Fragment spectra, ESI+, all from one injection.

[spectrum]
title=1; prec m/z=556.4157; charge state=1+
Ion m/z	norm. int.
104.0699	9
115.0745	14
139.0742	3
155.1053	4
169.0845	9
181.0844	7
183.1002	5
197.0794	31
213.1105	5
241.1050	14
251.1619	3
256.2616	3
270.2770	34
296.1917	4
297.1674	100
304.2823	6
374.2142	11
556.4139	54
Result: Best ion formula, uncertain: C31H58NO7+. Observed at 21.9 min.
Annotated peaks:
104.0699 C4H10NO2+
115.0745 C6H11O2+
169.0845 C9H13O3+
181.0844 C10H13O3+
183.1002 C10H15O3+
197.0794 C10H13O4+
213.1105 C11H17O4+
241.1050 C12H17O5+
270.2770 C17H36NO+
297.1674 C16H25O5+
304.2823 C17H38NO3+
374.2142 C18H32NO7+
556.4139 precursor

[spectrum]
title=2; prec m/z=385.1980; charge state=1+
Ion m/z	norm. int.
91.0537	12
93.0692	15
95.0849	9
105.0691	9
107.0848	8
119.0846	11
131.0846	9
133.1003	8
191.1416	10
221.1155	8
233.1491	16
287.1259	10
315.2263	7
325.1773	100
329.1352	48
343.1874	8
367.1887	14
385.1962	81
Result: Composition C23H29O5+; not identified further. Observed at 22.5 min.
Annotated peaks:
91.0537 C7H7+
93.0692 C7H9+
95.0849 C7H11+
105.0691 C8H9+
107.0848 C8H11+
119.0846 C9H11+
131.0846 C10H11+
133.1003 C10H13+
191.1416 C13H19O+
221.1155 C13H17O3+
287.1259 C17H19O4+ loss of C6H10O
325.1773 C21H25O3+ loss of C2H4O2
329.1352 C19H21O5+ loss of C4H8
343.1874 C21H27O4+ loss of C2H2O
367.1887 C23H27O4+ loss of H2O
385.1962 precursor

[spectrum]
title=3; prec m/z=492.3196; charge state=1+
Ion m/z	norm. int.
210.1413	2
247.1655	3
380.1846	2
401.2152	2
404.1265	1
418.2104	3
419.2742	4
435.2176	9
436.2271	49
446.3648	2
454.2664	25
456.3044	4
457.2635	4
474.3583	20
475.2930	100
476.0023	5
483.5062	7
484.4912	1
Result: Composition C28H47NO4P+; not identified further. Another ion of the same compound would help confirm this. Observed at 22.7 min.
Annotated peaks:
475.2930 C28H44O4P+ loss of NH3

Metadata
Organism: Homo sapiens
Mass spectrometer: LTQ Orbitrap Velos
Study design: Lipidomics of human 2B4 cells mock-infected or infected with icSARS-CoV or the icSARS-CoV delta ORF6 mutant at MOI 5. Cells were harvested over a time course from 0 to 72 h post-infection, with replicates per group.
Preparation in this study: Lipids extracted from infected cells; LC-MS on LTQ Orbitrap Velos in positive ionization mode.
Material: cells
Time: 24 h post-infection
Dose: MOI 5
Strain: 2B4
Treatment: icSARS-CoV infection
Method: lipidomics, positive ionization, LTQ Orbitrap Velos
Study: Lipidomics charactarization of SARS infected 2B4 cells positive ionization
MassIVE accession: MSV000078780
